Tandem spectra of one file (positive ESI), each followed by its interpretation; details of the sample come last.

{"SpectrumId": "F1", "PrecursorMz": 333.1444, "PrecursorCharge": "1+", "mz": [227.118, 272.115, 287.139, 255.113, 273.123, 269.130, 315.134, 254.105, 245.127, 213.102, 214.110, 212.094, 303.342, 271.143, 241.134, 238.110, 240.089, 271.109, 333.143, 226.111, 272.149, 199.087, 305.148], "intensity": [100, 93, 93, 53, 31, 29, 28, 23, 16, 12, 10, 10, 8, 8, 8, 6, 6, 6, 5, 5, 5, 5, 4], "assignment": ["C14H15N2O+", "C15H16N2O3+•", "C16H19N2O3+", "C15H15N2O2+", "", "C16H17N2O2+", "C17H19N2O4+", "C15H14N2O2+•", "", "C13H13N2O+", "C13H14N2O+•", "", "", "", "C15H17N2O+", "", "", "C15H15N2O3+", "C17H21N2O5+ precursor", "", "", "C12H11N2O+", ""]}
Call: Likely formula C17H20N2O5 ([M+H]+, ion C17H21N2O5+). (p = 0.96). tR 6.4 min.

{"SpectrumId": "F2", "PrecursorMz": 361.1394, "PrecursorCharge": "1+", "mz": [273.123, 301.118, 255.113, 283.108, 333.145, 315.134, 227.117, 361.140, 200.094, 219.926, 199.123, 213.103, 241.096, 343.127, 178.086, 185.107], "intensity": [100, 42, 40, 29, 19, 16, 12, 10, 9, 9, 7, 7, 6, 6, 6, 6], "assignment": ["C15H17N2O3+", "", "C15H15N2O2+", "C16H15N2O3+", "C17H21N2O5+", "C17H19N2O4+", "C14H15N2O+", "C18H21N2O6+ precursor", "", "", "C13H15N2+", "C13H13N2O+", "", "", "C10H12NO2+", ""]}
Call: Likely formula C18H20N2O6 ([M+H]+, ion C18H21N2O6+). (p = 0.96). tR 6.6 min.
Possible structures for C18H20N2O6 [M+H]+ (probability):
  CC1=C(CCC(=O)O)C(=Cc2[nH]c(C=O)c(C)c2CCC(=O)O)NC1=O (in silico), p=9%
  Cc1c(-c2[nH]c(C=O)c(CCC(=O)O)c2C)[nH]c(C=O)c1CCC(=O)O (in silico), p=3%
  Cc1c(C=O)[nH]c(-c2[nH]c(C=O)c(C)c2CCC(=O)O)c1CCC(=O)O (in silico), p=3%
  not listed, p=85%

{"SpectrumId": "F3", "PrecursorMz": 171.1492, "PrecursorCharge": "1+", "mz": [89.071, 72.045, 171.149, 83.086, 55.055, 97.065, 95.086, 135.117, 93.070, 69.070, 107.086], "intensity": [100, 89, 86, 25, 12, 11, 8, 7, 5, 4, 4], "assignment": ["C3H9N2O+", "C3H6NO+", "C9H19N2O+ precursor", "C6H11+", "C4H7+", "C6H9O+", "C7H11+", "", "C7H9+", "C5H9+", "C8H11+"]}
Call: Likely formula C9H18N2O ([M+H]+, ion C9H19N2O+). (p = 0.91). tR 6.7 min.
Possible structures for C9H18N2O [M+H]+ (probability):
  3-Cyclohexyl-1,1-dimethylurea, CN(C)C(=O)NC1CCCCC1, p=49%
  not listed, p=51%

{"SpectrumId": "F4", "PrecursorMz": 171.1492, "PrecursorCharge": "1+", "mz": [89.071, 171.149, 72.045, 83.086, 55.055, 97.065, 135.117, 95.086, 69.071, 93.070, 107.086, 156.093], "intensity": [100, 87, 84, 27, 10, 10, 8, 7, 5, 5, 4, 4], "assignment": ["C3H9N2O+", "C9H19N2O+ precursor", "C3H6NO+", "C6H11+", "C4H7+", "C6H9O+", "", "C7H11+", "C5H9+", "C7H9+", "C8H11+", ""]}
Call: Likely formula C9H18N2O ([M+H]+, ion C9H19N2O+). (p = 0.90). tR 6.8 min.
Possible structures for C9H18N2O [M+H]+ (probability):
  3-Cyclohexyl-1,1-dimethylurea, CN(C)C(=O)NC1CCCCC1, p=49%
  not listed, p=51%

{"SpectrumId": "F5", "PrecursorMz": 167.1067, "PrecursorCharge": "1+", "mz": [107.086, 149.096, 121.101, 167.106, 109.065, 93.070, 79.055, 81.070, 105.070, 95.086, 149.045, 131.086, 97.065], "intensity": [100, 48, 33, 31, 28, 19, 17, 14, 9, 7, 7, 5, 5], "assignment": ["C8H11+", "C10H13O+", "C9H13+", "C10H15O2+ precursor", "C7H9O+", "C7H9+", "C6H7+", "C6H9+", "C8H9+", "C7H11+", "", "C10H11+", "C6H9O+"]}
Call: Composition C10H15O2+; not identified further. (p = 1.00). tR 6.6 min.

{"SpectrumId": "F6", "PrecursorMz": 199.1805, "PrecursorCharge": "1+", "mz": [74.097, 100.076, 199.181, 72.045, 83.086, 157.101, 194.943], "intensity": [100, 34, 25, 7, 7, 5, 5], "assignment": ["C4H12N+", "C5H10NO+", "C11H23N2O+ precursor", "C3H6NO+", "C6H11+", "", ""]}
Call: Likely formula C11H22N2O ([M+H]+, ion C11H23N2O+). Class: Organic carbonic acids and derivatives. (p = 0.96). tR 6.6 min.
Possible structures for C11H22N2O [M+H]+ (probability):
  3-cyclohexyl-1,1-diethylurea, CCN(CC)C(=O)NC1CCCCC1, p=20%
  not listed, p=80%

{"SpectrumId": "F7", "PrecursorMz": 321.1444, "PrecursorCharge": "1+", "mz": [258.112, 140.071, 244.097, 257.128, 275.139, 286.107, 276.123, 234.077, 304.118, 248.091, 84.081, 164.071, 224.195, 216.066, 230.117, 267.744, 216.101, 285.122, 188.070, 303.322, 195.039, 88.053, 85.102, 56.971], "intensity": [100, 22, 19, 19, 14, 14, 13, 13, 12, 9, 9, 7, 6, 6, 6, 6, 6, 6, 5, 5, 5, 5, 5, 4], "assignment": ["C15H16NO3+", "C7H10NO2+", "C14H14NO3+", "", "C15H19N2O3+", "", "", "C12H12NO4+", "C16H18NO5+", "C13H14NO4+", "C5H10N+", "C9H10NO2+", "", "C12H10NO3+", "", "", "", "", "C11H10NO2+", "", "", "", "C6H13+", ""]}
Call: Composition C16H21N2O5+; not identified further. (p = 1.00). tR 6.7 min.

{"SpectrumId": "F8", "PrecursorMz": 199.1805, "PrecursorCharge": "1+", "mz": [74.097, 100.076, 199.180, 83.086, 194.944, 72.045], "intensity": [100, 31, 25, 6, 5, 4], "assignment": ["C4H12N+", "C5H10NO+", "C11H23N2O+ precursor", "C6H11+", "", "C3H6NO+"]}
Call: Likely formula C11H22N2O ([M+H]+, ion C11H23N2O+). Class: Organic carbonic acids and derivatives. (p = 0.96). tR 6.8 min.
Possible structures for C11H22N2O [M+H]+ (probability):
  3-cyclohexyl-1,1-diethylurea, CCN(CC)C(=O)NC1CCCCC1, p=20%
  not listed, p=80%

{"SpectrumId": "F9", "PrecursorMz": 199.1805, "PrecursorCharge": "1+", "mz": [74.097, 100.076, 199.181, 72.045, 157.101, 194.944, 83.086, 69.071, 171.117], "intensity": [100, 30, 25, 7, 6, 5, 5, 5, 4], "assignment": ["C4H12N+", "C5H10NO+", "C11H23N2O+ precursor", "C3H6NO+", "", "", "C6H11+", "C5H9+", ""]}
Call: Likely formula C11H22N2O ([M+H]+, ion C11H23N2O+). Class: Organic carbonic acids and derivatives. (p = 0.95). tR 6.7 min.
Possible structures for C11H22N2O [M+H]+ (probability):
  3-cyclohexyl-1,1-diethylurea, CCN(CC)C(=O)NC1CCCCC1, p=20%
  not listed, p=80%

{"SpectrumId": "F10", "PrecursorMz": 219.1744, "PrecursorCharge": "1+", "mz": [219.174, 203.143, 159.116, 145.100, 135.117, 121.101, 173.132, 107.086, 119.085, 201.163, 195.943, 172.993, 131.085, 161.132, 163.111, 95.086, 196.007], "intensity": [100, 23, 10, 10, 7, 6, 6, 6, 6, 6, 5, 5, 4, 4, 4, 3, 3], "assignment": ["C15H23O+ precursor", "C14H19O+", "C12H15+", "", "C10H15+", "C9H13+", "", "C8H11+", "C9H11+", "", "", "", "C10H11+", "C12H17+", "C11H15O+", "C7H11+", ""]}
Call: Composition C15H23O+; not identified further. (p = 1.00). tR 6.7 min.

{"SpectrumId": "F11", "PrecursorMz": 199.1806, "PrecursorCharge": "1+", "mz": [74.097, 100.076, 199.181, 83.086, 72.045], "intensity": [100, 33, 25, 8, 6], "assignment": ["C4H12N+", "C5H10NO+", "C11H23N2O+ precursor", "C6H11+", "C3H6NO+"]}
Call: Likely formula C11H22N2O ([M+H]+, ion C11H23N2O+). Class: Organic carbonic acids and derivatives. (p = 0.96). tR 6.5 min.
Possible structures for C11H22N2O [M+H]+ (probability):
  3-cyclohexyl-1,1-diethylurea, CCN(CC)C(=O)NC1CCCCC1, p=20%
  not listed, p=80%

{"SpectrumId": "F12", "PrecursorMz": 199.1805, "PrecursorCharge": "1+", "mz": [74.097, 100.076, 199.181, 83.086, 72.045], "intensity": [100, 31, 24, 9, 8], "assignment": ["C4H12N+", "C5H10NO+", "C11H23N2O+ precursor", "C6H11+", "C3H6NO+"]}
Call: Likely formula C11H22N2O ([M+H]+, ion C11H23N2O+). (p = 0.96). tR 6.4 min.
Possible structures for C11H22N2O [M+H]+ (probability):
  3-cyclohexyl-1,1-diethylurea, CCN(CC)C(=O)NC1CCCCC1, p=20%
  not listed, p=80%

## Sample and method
Source: Synechococcus elongatus PCC 7942
Acquired on: Q Exactive HF
Sample: setting: shaking flask culture; material: culture supernatant; extract: solid phase extraction
Project: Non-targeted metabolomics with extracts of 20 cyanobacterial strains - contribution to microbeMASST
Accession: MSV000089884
